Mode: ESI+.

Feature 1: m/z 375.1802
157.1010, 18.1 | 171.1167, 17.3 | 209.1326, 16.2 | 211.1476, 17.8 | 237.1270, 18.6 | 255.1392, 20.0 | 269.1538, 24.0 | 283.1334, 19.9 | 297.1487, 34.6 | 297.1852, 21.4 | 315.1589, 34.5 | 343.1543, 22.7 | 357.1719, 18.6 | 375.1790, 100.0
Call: Ion formula C21H27O6+; adduct and structure open. Eluted at 9.3 min.
Fragment ions: 157.1010 C12H13+; 171.1167 C13H15+; 209.1326 C16H17+; 211.1476 C16H19+; 237.1270 C17H17O+; 269.1538 C18H21O2+; 283.1334 C18H19O3+ loss of C3H8O3; 297.1487 C19H21O3+ loss of C2H6O3; 297.1852 C20H25O2+ loss of CH2O4; 315.1589 C19H23O4+ loss of C2H4O2; 343.1543 C20H23O5+ loss of CH4O; 375.1790 C21H27O6+ (precursor)

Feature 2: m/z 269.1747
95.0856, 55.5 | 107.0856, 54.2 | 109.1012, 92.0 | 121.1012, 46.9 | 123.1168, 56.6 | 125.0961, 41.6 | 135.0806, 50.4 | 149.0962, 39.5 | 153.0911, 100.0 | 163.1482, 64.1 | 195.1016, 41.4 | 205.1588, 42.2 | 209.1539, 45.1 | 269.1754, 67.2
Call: C15H25O4+; most likely C15H24O4 as [M+H]+. No structure assigned. Eluted at 9.3 min.
Fragment ions: 95.0856 C7H11+; 107.0856 C8H11+; 109.1012 C8H13+; 121.1012 C9H13+; 123.1168 C9H15+; 125.0961 C8H13O+; 135.0806 C9H11O+; 149.0962 C10H13O+; 153.0911 C9H13O2+; 163.1482 C12H19+; 195.1016 C11H15O3+ loss of C4H10O; 205.1588 C14H21O+ loss of CH2O2 + H2O; 209.1539 C13H21O2+ loss of C2H4O2; 269.1754 C15H25O4+ (precursor)

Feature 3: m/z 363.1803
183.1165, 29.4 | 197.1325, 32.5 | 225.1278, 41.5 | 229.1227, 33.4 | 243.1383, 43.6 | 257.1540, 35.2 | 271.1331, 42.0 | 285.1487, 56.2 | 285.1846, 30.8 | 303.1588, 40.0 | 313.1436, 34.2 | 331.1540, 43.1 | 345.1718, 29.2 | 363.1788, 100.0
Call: C20H27O6+; most likely C20H26O6 as [M+H]+. No structure assigned. Eluted at 9.3 min.
Fragment ions: 183.1165 C14H15+; 197.1325 C15H17+; 225.1278 C16H17O+; 229.1227 C15H17O2+; 243.1383 C16H19O2+; 257.1540 C17H21O2+; 271.1331 C17H19O3+ loss of C3H8O3; 285.1487 C18H21O3+ loss of C2H6O3; 285.1846 C19H25O2+ loss of CH2O4; 303.1588 C18H23O4+ loss of C2H4O2; 313.1436 C19H21O4+ loss of CH6O2; 331.1540 C19H23O5+ loss of CH4O; 363.1788 C20H27O6+ (precursor)

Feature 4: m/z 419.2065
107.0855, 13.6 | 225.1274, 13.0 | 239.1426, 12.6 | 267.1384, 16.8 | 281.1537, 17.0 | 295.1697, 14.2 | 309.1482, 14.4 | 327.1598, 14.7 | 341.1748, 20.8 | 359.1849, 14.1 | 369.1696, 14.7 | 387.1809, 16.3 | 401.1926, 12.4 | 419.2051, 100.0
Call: Ion formula C23H31O7+; adduct and structure open. Eluted at 9.3 min.
Fragment ions: 107.0855 C8H11+; 225.1274 C16H17O+; 239.1426 C17H19O+; 267.1384 C18H19O2+; 281.1537 C19H21O2+; 295.1697 C20H23O2+; 309.1482 C20H21O3+; 327.1598 C20H23O4+ loss of C3H8O3; 341.1748 C21H25O4+ loss of C2H6O3; 359.1849 C21H27O5+ loss of C2H4O2; 369.1696 C22H25O5+ loss of CH6O2; 387.1809 C22H27O6+ loss of CH4O; 419.2051 C23H31O7+ (precursor)

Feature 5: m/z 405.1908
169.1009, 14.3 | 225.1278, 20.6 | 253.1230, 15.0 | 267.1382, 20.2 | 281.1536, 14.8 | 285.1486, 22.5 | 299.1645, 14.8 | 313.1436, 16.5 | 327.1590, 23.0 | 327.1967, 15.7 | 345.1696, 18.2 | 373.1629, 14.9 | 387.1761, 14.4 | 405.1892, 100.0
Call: Ion formula C22H29O7+; adduct and structure open. Eluted at 9.4 min.
Fragment ions: 169.1009 C13H13+; 225.1278 C16H17O+; 253.1230 C17H17O2+; 267.1382 C18H19O2+; 281.1536 C19H21O2+; 285.1486 C18H21O3+; 299.1645 C19H23O3+; 313.1436 C19H21O4+ loss of C3H8O3; 327.1590 C20H23O4+ loss of C2H6O3; 345.1696 C20H25O5+ loss of C2H4O2; 405.1892 C22H29O7+ (precursor)

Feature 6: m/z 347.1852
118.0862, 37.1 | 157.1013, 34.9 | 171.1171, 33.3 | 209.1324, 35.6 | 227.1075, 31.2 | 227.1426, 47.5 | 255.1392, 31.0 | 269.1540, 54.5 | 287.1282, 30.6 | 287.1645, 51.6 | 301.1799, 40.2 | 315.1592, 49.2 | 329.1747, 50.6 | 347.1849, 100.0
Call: Ion formula C20H27O5+; adduct and structure open. Eluted at 9.4 min.
Fragment ions: 157.1013 C12H13+; 171.1171 C13H15+; 209.1324 C16H17+; 227.1075 C15H15O2+; 227.1426 C16H19O+; 269.1540 C18H21O2+ loss of C2H6O3; 287.1282 C17H19O4+ loss of C3H8O; 287.1645 C18H23O3+ loss of C2H4O2; 301.1799 C19H25O3+ loss of CH2O2; 315.1592 C19H23O4+ loss of CH4O; 329.1747 C20H25O4+ loss of H2O; 347.1849 C20H27O5+ (precursor)

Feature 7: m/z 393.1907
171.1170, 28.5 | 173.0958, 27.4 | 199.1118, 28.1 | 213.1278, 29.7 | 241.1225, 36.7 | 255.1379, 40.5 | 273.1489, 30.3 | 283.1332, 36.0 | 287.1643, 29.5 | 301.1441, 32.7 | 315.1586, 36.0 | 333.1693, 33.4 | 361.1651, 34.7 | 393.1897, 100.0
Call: C21H29O7+; most likely C21H28O7 as [M+H]+. No structure assigned. Eluted at 9.4 min.
Fragment ions: 171.1170 C13H15+; 173.0958 C12H13O+; 199.1118 C14H15O+; 213.1278 C15H17O+; 241.1225 C16H17O2+; 255.1379 C17H19O2+; 273.1489 C17H21O3+; 283.1332 C18H19O3+; 287.1643 C18H23O3+; 301.1441 C18H21O4+ loss of C3H8O3; 315.1586 C19H23O4+ loss of C2H6O3; 333.1693 C19H25O5+ loss of C2H4O2; 361.1651 C20H25O6+ loss of CH4O; 393.1897 C21H29O7+ (precursor)

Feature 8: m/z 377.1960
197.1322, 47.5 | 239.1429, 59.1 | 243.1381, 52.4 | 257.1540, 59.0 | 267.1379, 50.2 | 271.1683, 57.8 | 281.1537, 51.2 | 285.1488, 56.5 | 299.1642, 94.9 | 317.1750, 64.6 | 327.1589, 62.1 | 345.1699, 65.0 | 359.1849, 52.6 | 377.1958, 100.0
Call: Ion formula C21H29O6+; adduct and structure open. Eluted at 9.4 min.
Fragment ions: 197.1322 C15H17+; 239.1429 C17H19O+; 243.1381 C16H19O2+; 257.1540 C17H21O2+; 267.1379 C18H19O2+; 271.1683 C18H23O2+; 281.1537 C19H21O2+ loss of C2H8O4; 285.1488 C18H21O3+ loss of C3H8O3; 299.1642 C19H23O3+ loss of C2H6O3; 317.1750 C19H25O4+ loss of C2H4O2; 327.1589 C20H23O4+ loss of CH6O2; 345.1699 C20H25O5+ loss of CH4O; 359.1849 C21H27O5+ loss of H2O; 377.1958 C21H29O6+ (precursor)

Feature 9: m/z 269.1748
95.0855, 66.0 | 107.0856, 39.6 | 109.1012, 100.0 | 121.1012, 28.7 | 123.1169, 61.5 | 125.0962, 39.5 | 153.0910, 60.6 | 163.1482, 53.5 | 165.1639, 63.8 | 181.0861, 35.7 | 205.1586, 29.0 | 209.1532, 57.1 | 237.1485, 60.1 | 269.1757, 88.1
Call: Ion formula C15H25O4+; adduct and structure open. Eluted at 9.4 min.
Fragment ions: 95.0855 C7H11+; 107.0856 C8H11+; 109.1012 C8H13+; 121.1012 C9H13+; 123.1169 C9H15+; 125.0962 C8H13O+; 153.0910 C9H13O2+; 163.1482 C12H19+; 165.1639 C12H21+; 181.0861 C10H13O3+ loss of C5H12O; 205.1586 C14H21O+ loss of CH2O2 + H2O; 209.1532 C13H21O2+ loss of C2H4O2; 237.1485 C14H21O3+ loss of CH4O; 269.1757 C15H25O4+ (precursor)

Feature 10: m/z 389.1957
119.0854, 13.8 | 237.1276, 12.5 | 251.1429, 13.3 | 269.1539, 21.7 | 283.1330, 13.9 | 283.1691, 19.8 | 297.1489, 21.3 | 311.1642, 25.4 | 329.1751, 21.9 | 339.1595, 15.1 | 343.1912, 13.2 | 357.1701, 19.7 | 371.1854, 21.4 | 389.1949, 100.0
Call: Ion formula C22H29O6+; adduct and structure open. Eluted at 9.4 min.
Fragment ions: 119.0854 C9H11+; 237.1276 C17H17O+; 251.1429 C18H19O+; 269.1539 C18H21O2+; 283.1330 C18H19O3+; 283.1691 C19H23O2+; 297.1489 C19H21O3+ loss of C3H8O3; 311.1642 C20H23O3+ loss of C2H6O3; 329.1751 C20H25O4+ loss of C2H4O2; 339.1595 C21H23O4+ loss of CH6O2; 343.1912 C21H27O4+ loss of CH2O2; 357.1701 C21H25O5+ loss of CH4O; 371.1854 C22H27O5+ loss of H2O; 389.1949 C22H29O6+ (precursor)

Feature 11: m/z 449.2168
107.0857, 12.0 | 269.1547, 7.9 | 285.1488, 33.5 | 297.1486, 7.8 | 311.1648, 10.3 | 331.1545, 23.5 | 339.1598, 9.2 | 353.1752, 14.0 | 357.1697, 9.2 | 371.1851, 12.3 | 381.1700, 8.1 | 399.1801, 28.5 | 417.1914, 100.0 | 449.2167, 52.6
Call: C24H33O8+; most likely C24H32O8 as [M+H]+. No structure assigned. Eluted at 9.4 min.
Fragment ions: 107.0857 C8H11+; 285.1488 C18H21O3+; 297.1486 C19H21O3+; 311.1648 C20H23O3+; 331.1545 C19H23O5+; 339.1598 C21H23O4+; 353.1752 C22H25O4+ loss of C2H8O4; 357.1697 C21H25O5+ loss of C3H8O3; 371.1851 C22H27O5+ loss of C2H6O3; 381.1700 C23H25O5+ loss of CH8O3; 399.1801 C23H27O6+ loss of CH6O2; 417.1914 C23H29O7+ loss of CH4O; 449.2167 C24H33O8+ (precursor)

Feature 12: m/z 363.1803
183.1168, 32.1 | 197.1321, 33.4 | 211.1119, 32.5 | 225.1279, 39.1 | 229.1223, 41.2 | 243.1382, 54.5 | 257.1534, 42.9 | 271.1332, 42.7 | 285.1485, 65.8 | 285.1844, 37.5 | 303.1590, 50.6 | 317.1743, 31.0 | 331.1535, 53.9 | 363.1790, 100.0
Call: C20H27O6+; most likely C20H26O6 as [M+H]+. No structure assigned. Eluted at 9.4 min.
Fragment ions: 183.1168 C14H15+; 197.1321 C15H17+; 211.1119 C15H15O+; 225.1279 C16H17O+; 229.1223 C15H17O2+; 243.1382 C16H19O2+; 257.1534 C17H21O2+; 271.1332 C17H19O3+ loss of C3H8O3; 285.1485 C18H21O3+ loss of C2H6O3; 285.1844 C19H25O2+ loss of CH2O4; 303.1590 C18H23O4+ loss of C2H4O2; 317.1743 C19H25O4+ loss of CH2O2; 331.1535 C19H23O5+ loss of CH4O; 363.1790 C20H27O6+ (precursor)

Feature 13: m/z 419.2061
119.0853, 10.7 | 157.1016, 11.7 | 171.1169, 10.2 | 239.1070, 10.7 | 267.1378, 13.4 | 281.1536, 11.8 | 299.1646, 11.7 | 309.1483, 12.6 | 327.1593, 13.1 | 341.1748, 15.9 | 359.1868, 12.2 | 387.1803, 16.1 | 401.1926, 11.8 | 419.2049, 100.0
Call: Ion formula C23H31O7+; adduct and structure open. Likely class: Prenol lipids. Eluted at 9.4 min.
Fragment ions: 119.0853 C9H11+; 157.1016 C12H13+; 171.1169 C13H15+; 239.1070 C16H15O2+; 267.1378 C18H19O2+; 281.1536 C19H21O2+; 299.1646 C19H23O3+; 309.1483 C20H21O3+; 327.1593 C20H23O4+ loss of C3H8O3; 341.1748 C21H25O4+ loss of C2H6O3; 387.1803 C22H27O6+ loss of CH4O; 419.2049 C23H31O7+ (precursor)

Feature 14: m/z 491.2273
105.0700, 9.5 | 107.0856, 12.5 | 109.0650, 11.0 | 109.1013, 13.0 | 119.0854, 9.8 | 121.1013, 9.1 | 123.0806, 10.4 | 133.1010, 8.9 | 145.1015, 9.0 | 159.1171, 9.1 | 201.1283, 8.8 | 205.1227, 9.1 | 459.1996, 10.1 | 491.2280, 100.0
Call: Ion formula C26H35O9+; adduct and structure open. Eluted at 9.5 min.
Fragment ions: 105.0700 C8H9+; 107.0856 C8H11+; 109.0650 C7H9O+; 109.1013 C8H13+; 119.0854 C9H11+; 121.1013 C9H13+; 123.0806 C8H11O+; 133.1010 C10H13+; 145.1015 C11H13+; 159.1171 C12H15+; 201.1283 C14H17O+; 205.1227 C13H17O2+; 491.2280 C26H35O9+ (precursor)

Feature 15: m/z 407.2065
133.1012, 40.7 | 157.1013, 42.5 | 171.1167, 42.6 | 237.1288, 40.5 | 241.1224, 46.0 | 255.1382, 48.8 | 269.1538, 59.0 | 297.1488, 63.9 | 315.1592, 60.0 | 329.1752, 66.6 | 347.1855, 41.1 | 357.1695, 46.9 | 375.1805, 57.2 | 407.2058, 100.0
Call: C22H31O7+; most likely C22H30O7 as [M+H]+. No structure assigned. Eluted at 9.5 min.
Fragment ions: 133.1012 C10H13+; 157.1013 C12H13+; 171.1167 C13H15+; 241.1224 C16H17O2+; 255.1382 C17H19O2+; 269.1538 C18H21O2+; 297.1488 C19H21O3+; 315.1592 C19H23O4+ loss of C3H8O3; 329.1752 C20H25O4+ loss of C2H6O3; 347.1855 C20H27O5+ loss of C2H4O2; 357.1695 C21H25O5+ loss of CH6O2; 375.1805 C21H27O6+ loss of CH4O; 407.2058 C22H31O7+ (precursor)

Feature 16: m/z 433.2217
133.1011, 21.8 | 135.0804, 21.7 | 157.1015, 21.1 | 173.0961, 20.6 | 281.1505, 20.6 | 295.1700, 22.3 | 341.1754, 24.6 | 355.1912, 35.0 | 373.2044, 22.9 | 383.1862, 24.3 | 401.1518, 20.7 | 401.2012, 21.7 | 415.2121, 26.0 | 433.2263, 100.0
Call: Ion formula C24H33O7+; adduct and structure open. Eluted at 9.5 min.
Fragment ions: 133.1011 C10H13+; 135.0804 C9H11O+; 157.1015 C12H13+; 173.0961 C12H13O+; 295.1700 C20H23O2+; 341.1754 C21H25O4+ loss of C3H8O3; 355.1912 C22H27O4+ loss of C2H6O3; 383.1862 C23H27O5+ loss of CH6O2; 415.2121 C24H31O6+ loss of H2O; 433.2263 C24H33O7+ (precursor)

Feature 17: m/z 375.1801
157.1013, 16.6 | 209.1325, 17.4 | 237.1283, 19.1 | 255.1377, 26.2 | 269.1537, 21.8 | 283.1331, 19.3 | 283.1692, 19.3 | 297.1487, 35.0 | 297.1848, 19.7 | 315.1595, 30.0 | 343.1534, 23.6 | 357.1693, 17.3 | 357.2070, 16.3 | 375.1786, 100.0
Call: Ion formula C21H27O6+; adduct and structure open. Eluted at 9.5 min.
Fragment ions: 157.1013 C12H13+; 209.1325 C16H17+; 237.1283 C17H17O+; 255.1377 C17H19O2+; 269.1537 C18H21O2+; 283.1331 C18H19O3+ loss of C3H8O3; 283.1692 C19H23O2+ loss of C2H4O4; 297.1487 C19H21O3+ loss of C2H6O3; 297.1848 C20H25O2+ loss of CH2O4; 315.1595 C19H23O4+ loss of C2H4O2; 343.1534 C20H23O5+ loss of CH4O; 357.1693 C21H25O5+ loss of H2O; 375.1786 C21H27O6+ (precursor)

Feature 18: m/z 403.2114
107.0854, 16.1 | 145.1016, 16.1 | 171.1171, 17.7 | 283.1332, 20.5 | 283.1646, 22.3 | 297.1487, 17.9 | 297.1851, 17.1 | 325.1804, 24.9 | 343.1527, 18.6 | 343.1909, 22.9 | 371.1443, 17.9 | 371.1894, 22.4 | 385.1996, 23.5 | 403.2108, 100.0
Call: Ion formula C23H31O6+; adduct and structure open. Eluted at 9.5 min.
Fragment ions: 107.0854 C8H11+; 145.1016 C11H13+; 171.1171 C13H15+; 283.1332 C18H19O3+; 297.1487 C19H21O3+; 297.1851 C20H25O2+; 325.1804 C21H25O3+ loss of C2H6O3; 343.1909 C21H27O4+ loss of C2H4O2; 403.2108 C23H31O6+ (precursor)

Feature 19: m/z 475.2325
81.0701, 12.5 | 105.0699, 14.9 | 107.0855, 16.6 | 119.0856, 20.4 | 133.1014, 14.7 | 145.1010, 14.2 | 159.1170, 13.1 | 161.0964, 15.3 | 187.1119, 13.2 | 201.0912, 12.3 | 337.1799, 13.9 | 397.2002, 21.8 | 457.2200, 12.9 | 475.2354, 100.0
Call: C26H35O8+; most likely C26H34O8 as [M+H]+. No structure assigned. Eluted at 9.5 min.
Candidates for C26H34O8 [M+H]+, with the chance of each: 0.30 Terretonin D, C=C1CC2C3(C)CCC(=O)C(C)(C)C3C(=O)C(O)C2(C)C2C(=O)OC(C)(C(=O)OC)C(=O)C12C; 0.18 Terreustoxin E, C=C1CC2C3(C)CCC(=O)C(C)(C)C3C(=O)C(O)C2(C)C2(C(=O)OC)C(=O)C(C)OC(=O)C12C; 0.03 COC(=O)C12C(=O)C(C)(O)C(=O)C1(C)C(C)=CC1C3(C)CCC(=O)C(C)(C)C3C(=O)C(O)C12C; 0.49 other
Fragment ions: 81.0701 C6H9+; 105.0699 C8H9+; 107.0855 C8H11+; 119.0856 C9H11+; 133.1014 C10H13+; 145.1010 C11H13+; 159.1170 C12H15+; 161.0964 C11H13O+; 187.1119 C13H15O+; 201.0912 C13H13O2+; 337.1799 C22H25O3+; 397.2002 C24H29O5+ loss of C2H6O3; 475.2354 C26H35O8+ (precursor)

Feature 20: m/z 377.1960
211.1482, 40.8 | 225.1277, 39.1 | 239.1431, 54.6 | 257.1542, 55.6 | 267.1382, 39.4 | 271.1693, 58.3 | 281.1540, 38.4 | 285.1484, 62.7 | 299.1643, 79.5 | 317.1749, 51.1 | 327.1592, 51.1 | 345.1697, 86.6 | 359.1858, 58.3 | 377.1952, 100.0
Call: C21H29O6+; most likely C21H28O6 as [M+H]+. No structure assigned. Eluted at 9.5 min.
Fragment ions: 211.1482 C16H19+; 225.1277 C16H17O+; 239.1431 C17H19O+; 257.1542 C17H21O2+; 267.1382 C18H19O2+; 271.1693 C18H23O2+; 281.1540 C19H21O2+ loss of C2H8O4; 285.1484 C18H21O3+ loss of C3H8O3; 299.1643 C19H23O3+ loss of C2H6O3; 317.1749 C19H25O4+ loss of C2H4O2; 327.1592 C20H23O4+ loss of CH6O2; 345.1697 C20H25O5+ loss of CH4O; 359.1858 C21H27O5+ loss of H2O; 377.1952 C21H29O6+ (precursor)

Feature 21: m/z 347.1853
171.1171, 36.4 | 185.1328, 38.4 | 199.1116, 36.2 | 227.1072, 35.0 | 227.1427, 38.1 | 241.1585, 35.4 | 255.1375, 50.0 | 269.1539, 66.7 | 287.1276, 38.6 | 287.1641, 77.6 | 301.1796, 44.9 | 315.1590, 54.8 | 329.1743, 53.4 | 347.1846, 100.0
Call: Ion formula C20H27O5+; adduct and structure open. Eluted at 9.5 min.
Fragment ions: 171.1171 C13H15+; 185.1328 C14H17+; 199.1116 C14H15O+; 227.1072 C15H15O2+; 227.1427 C16H19O+; 241.1585 C17H21O+; 255.1375 C17H19O2+ loss of C3H8O3; 269.1539 C18H21O2+ loss of C2H6O3; 287.1276 C17H19O4+ loss of C3H8O; 287.1641 C18H23O3+ loss of C2H4O2; 301.1796 C19H25O3+ loss of CH2O2; 315.1590 C19H23O4+ loss of CH4O; 329.1743 C20H25O4+ loss of H2O; 347.1846 C20H27O5+ (precursor)

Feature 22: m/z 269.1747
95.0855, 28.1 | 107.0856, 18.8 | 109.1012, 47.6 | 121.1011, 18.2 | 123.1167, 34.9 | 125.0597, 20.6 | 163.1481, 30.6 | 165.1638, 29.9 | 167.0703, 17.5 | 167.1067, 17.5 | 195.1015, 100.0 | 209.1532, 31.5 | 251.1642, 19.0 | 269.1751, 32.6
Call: Ion formula C15H25O4+; adduct and structure open. Eluted at 9.5 min.
Fragment ions: 95.0855 C7H11+; 107.0856 C8H11+; 109.1012 C8H13+; 121.1011 C9H13+; 123.1167 C9H15+; 125.0597 C7H9O2+; 163.1481 C12H19+; 165.1638 C12H21+; 167.0703 C9H11O3+; 167.1067 C10H15O2+; 195.1015 C11H15O3+ loss of C4H10O; 209.1532 C13H21O2+ loss of C2H4O2; 251.1642 C15H23O3+ loss of H2O; 269.1751 C15H25O4+ (precursor)

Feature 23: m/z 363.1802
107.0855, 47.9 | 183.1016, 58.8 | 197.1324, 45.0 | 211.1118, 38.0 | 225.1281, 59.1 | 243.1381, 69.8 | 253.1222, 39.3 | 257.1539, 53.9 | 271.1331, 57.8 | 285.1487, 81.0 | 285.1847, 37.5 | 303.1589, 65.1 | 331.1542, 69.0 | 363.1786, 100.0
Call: C20H27O6+; most likely C20H26O6 as [M+H]+. No structure assigned. Eluted at 9.6 min.
Fragment ions: 107.0855 C8H11+; 183.1016 C10H15O3+; 197.1324 C15H17+; 211.1118 C15H15O+; 225.1281 C16H17O+; 243.1381 C16H19O2+; 253.1222 C17H17O2+; 257.1539 C17H21O2+; 271.1331 C17H19O3+ loss of C3H8O3; 285.1487 C18H21O3+ loss of C2H6O3; 285.1847 C19H25O2+ loss of CH2O4; 303.1589 C18H23O4+ loss of C2H4O2; 331.1542 C19H23O5+ loss of CH4O; 363.1786 C20H27O6+ (precursor)

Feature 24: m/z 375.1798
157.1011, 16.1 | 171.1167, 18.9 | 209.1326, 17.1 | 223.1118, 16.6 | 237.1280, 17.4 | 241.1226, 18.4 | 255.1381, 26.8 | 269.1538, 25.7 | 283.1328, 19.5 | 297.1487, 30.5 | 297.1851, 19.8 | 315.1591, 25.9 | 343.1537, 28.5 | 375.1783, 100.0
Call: Ion formula C21H27O6+; adduct and structure open. Eluted at 9.6 min.
Fragment ions: 157.1011 C12H13+; 171.1167 C13H15+; 209.1326 C16H17+; 223.1118 C16H15O+; 237.1280 C17H17O+; 241.1226 C16H17O2+; 255.1381 C17H19O2+; 269.1538 C18H21O2+; 283.1328 C18H19O3+ loss of C3H8O3; 297.1487 C19H21O3+ loss of C2H6O3; 297.1851 C20H25O2+ loss of CH2O4; 315.1591 C19H23O4+ loss of C2H4O2; 343.1537 C20H23O5+ loss of CH4O; 375.1783 C21H27O6+ (precursor)

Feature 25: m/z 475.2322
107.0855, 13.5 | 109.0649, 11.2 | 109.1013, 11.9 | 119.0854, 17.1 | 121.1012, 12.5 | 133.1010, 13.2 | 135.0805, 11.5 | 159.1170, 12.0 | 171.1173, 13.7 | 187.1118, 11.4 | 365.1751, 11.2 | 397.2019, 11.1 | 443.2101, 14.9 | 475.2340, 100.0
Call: Ion formula C26H35O8+; adduct and structure open. Eluted at 9.6 min.
Candidates, with the chance of each: 0.07 Terretonin D, C=C1CC2C3(C)CCC(=O)C(C)(C)C3C(=O)C(O)C2(C)C2C(=O)OC(C)(C(=O)OC)C(=O)C12C as [M+H]+; 0.04 Terreusterpene C, C=C1CC2C3(C)CCC(=O)C(C)(C)C3C(=O)C(O)C2(C)C2C(=O)OC(O)(C(C)(O)C(=O)OC)C12C as [M+H-H2O]+; 0.89 other
Fragment ions: 107.0855 C8H11+; 109.0649 C7H9O+; 109.1013 C8H13+; 119.0854 C9H11+; 121.1012 C9H13+; 133.1010 C10H13+; 135.0805 C9H11O+; 159.1170 C12H15+; 171.1173 C13H15+; 187.1118 C13H15O+; 365.1751 C23H25O4+; 397.2019 C24H29O5+ loss of C2H6O3; 475.2340 C26H35O8+ (precursor)

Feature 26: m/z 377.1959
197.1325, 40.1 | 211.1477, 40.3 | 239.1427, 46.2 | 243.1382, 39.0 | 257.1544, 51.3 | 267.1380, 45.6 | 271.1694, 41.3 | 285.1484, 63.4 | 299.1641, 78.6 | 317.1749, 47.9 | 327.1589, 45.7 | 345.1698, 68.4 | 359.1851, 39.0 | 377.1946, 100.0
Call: C21H29O6+; most likely C21H28O6 as [M+H]+. No structure assigned. Eluted at 9.6 min.
Fragment ions: 197.1325 C15H17+; 211.1477 C16H19+; 239.1427 C17H19O+; 243.1382 C16H19O2+; 257.1544 C17H21O2+; 267.1380 C18H19O2+; 271.1694 C18H23O2+; 285.1484 C18H21O3+ loss of C3H8O3; 299.1641 C19H23O3+ loss of C2H6O3; 317.1749 C19H25O4+ loss of C2H4O2; 327.1589 C20H23O4+ loss of CH6O2; 345.1698 C20H25O5+ loss of CH4O; 359.1851 C21H27O5+ loss of H2O; 377.1946 C21H29O6+ (precursor)

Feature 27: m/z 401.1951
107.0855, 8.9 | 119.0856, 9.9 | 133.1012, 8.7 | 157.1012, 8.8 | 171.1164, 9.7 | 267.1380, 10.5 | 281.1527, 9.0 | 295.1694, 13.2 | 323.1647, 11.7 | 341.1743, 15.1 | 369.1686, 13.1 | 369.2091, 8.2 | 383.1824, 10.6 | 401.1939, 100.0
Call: Tentative composition C23H29O6+. Eluted at 9.6 min.
Fragment ions: 107.0855 C8H11+; 119.0856 C9H11+; 133.1012 C10H13+; 157.1012 C12H13+; 171.1164 C13H15+; 267.1380 C18H19O2+; 281.1527 C19H21O2+; 295.1694 C20H23O2+; 323.1647 C21H23O3+ loss of C2H6O3; 341.1743 C21H25O4+ loss of C2H4O2; 369.1686 C22H25O5+ loss of CH4O; 401.1939 C23H29O6+ (precursor)

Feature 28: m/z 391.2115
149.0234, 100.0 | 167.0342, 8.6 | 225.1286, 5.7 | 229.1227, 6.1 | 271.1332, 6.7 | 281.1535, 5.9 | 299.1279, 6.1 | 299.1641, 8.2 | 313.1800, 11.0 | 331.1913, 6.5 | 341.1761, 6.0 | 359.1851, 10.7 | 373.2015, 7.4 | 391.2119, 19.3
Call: Ion formula C22H31O6+; adduct and structure open. Eluted at 9.6 min.
Fragment ions: 149.0234 C8H5O3+; 167.0342 C8H7O4+; 229.1227 C15H17O2+; 271.1332 C17H19O3+; 281.1535 C19H21O2+; 299.1641 C19H23O3+ loss of C3H8O3; 313.1800 C20H25O3+ loss of C2H6O3; 331.1913 C20H27O4+ loss of C2H4O2; 359.1851 C21H27O5+ loss of CH4O; 373.2015 C22H29O5+ loss of H2O; 391.2119 C22H31O6+ (precursor)

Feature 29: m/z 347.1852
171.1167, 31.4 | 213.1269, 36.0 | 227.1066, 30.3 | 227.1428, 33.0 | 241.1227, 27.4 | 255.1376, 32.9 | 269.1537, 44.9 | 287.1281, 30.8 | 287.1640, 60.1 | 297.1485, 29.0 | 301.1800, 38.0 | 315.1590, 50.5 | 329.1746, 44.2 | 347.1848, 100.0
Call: Ion formula C20H27O5+; adduct and structure open. Eluted at 9.6 min.
Fragment ions: 171.1167 C13H15+; 213.1269 C15H17O+; 227.1066 C15H15O2+; 227.1428 C16H19O+; 241.1227 C16H17O2+; 255.1376 C17H19O2+ loss of C3H8O3; 269.1537 C18H21O2+ loss of C2H6O3; 287.1281 C17H19O4+ loss of C3H8O; 287.1640 C18H23O3+ loss of C2H4O2; 297.1485 C19H21O3+ loss of CH6O2; 301.1800 C19H25O3+ loss of CH2O2; 315.1590 C19H23O4+ loss of CH4O; 329.1746 C20H25O4+ loss of H2O; 347.1848 C20H27O5+ (precursor)

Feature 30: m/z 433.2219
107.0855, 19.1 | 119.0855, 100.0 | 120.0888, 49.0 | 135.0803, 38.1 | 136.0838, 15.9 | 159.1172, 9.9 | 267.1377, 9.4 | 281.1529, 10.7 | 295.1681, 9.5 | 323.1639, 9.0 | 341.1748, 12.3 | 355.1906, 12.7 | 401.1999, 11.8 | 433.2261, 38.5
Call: Ion formula C24H33O7+; adduct and structure open. Eluted at 9.7 min.
Fragment ions: 107.0855 C8H11+; 119.0855 C9H11+; 135.0803 C9H11O+; 159.1172 C12H15+; 267.1377 C18H19O2+; 281.1529 C19H21O2+; 323.1639 C21H23O3+; 341.1748 C21H25O4+ loss of C3H8O3; 355.1906 C22H27O4+ loss of C2H6O3; 433.2261 C24H33O7+ (precursor)

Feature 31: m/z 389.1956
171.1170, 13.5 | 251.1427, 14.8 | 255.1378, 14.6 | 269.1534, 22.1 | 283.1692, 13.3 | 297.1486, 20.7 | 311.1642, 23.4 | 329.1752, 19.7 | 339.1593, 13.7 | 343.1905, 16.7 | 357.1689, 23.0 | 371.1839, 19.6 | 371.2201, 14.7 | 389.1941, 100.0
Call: Ion formula C22H29O6+; adduct and structure open. Eluted at 9.7 min.
Fragment ions: 171.1170 C13H15+; 251.1427 C18H19O+; 255.1378 C17H19O2+; 269.1534 C18H21O2+; 283.1692 C19H23O2+; 297.1486 C19H21O3+ loss of C3H8O3; 311.1642 C20H23O3+ loss of C2H6O3; 329.1752 C20H25O4+ loss of C2H4O2; 339.1593 C21H23O4+ loss of CH6O2; 343.1905 C21H27O4+ loss of CH2O2; 357.1689 C21H25O5+ loss of CH4O; 389.1941 C22H29O6+ (precursor)

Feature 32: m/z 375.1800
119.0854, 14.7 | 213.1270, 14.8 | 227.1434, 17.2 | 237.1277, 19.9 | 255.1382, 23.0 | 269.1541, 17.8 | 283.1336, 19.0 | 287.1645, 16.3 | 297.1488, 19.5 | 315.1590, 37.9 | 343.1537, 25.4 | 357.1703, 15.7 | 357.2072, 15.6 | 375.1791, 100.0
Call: Ion formula C21H27O6+; adduct and structure open. Eluted at 9.7 min.
Fragment ions: 119.0854 C9H11+; 213.1270 C15H17O+; 227.1434 C16H19O+; 237.1277 C17H17O+; 255.1382 C17H19O2+; 269.1541 C18H21O2+; 283.1336 C18H19O3+ loss of C3H8O3; 287.1645 C18H23O3+ loss of C3H4O3; 297.1488 C19H21O3+ loss of C2H6O3; 315.1590 C19H23O4+ loss of C2H4O2; 343.1537 C20H23O5+ loss of CH4O; 357.1703 C21H25O5+ loss of H2O; 375.1791 C21H27O6+ (precursor)

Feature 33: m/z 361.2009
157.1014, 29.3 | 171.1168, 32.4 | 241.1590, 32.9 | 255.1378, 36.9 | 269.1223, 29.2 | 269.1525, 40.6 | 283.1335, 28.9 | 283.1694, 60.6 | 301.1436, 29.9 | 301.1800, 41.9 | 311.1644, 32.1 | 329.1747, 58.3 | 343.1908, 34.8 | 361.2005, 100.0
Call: Ion formula C21H29O5+; adduct and structure open. Eluted at 9.7 min.
Fragment ions: 157.1014 C12H13+; 171.1168 C13H15+; 241.1590 C17H21O+; 255.1378 C17H19O2+; 283.1335 C18H19O3+ loss of C3H10O2; 283.1694 C19H23O2+ loss of C2H6O3; 301.1436 C18H21O4+ loss of C3H8O; 301.1800 C19H25O3+ loss of C2H4O2; 311.1644 C20H23O3+ loss of CH6O2; 329.1747 C20H25O4+ loss of CH4O; 343.1908 C21H27O4+ loss of H2O; 361.2005 C21H29O5+ (precursor)

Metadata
Source given for the study: environmental samples
Instrument: Q Exactive
Study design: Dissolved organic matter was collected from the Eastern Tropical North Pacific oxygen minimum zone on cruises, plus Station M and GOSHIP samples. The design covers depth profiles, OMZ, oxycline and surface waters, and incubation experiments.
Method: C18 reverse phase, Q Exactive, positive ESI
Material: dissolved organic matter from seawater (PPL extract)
Extract: solid phase extraction (PPL), methanol
Title: Lab ETNP 2017 and 2018
MassIVE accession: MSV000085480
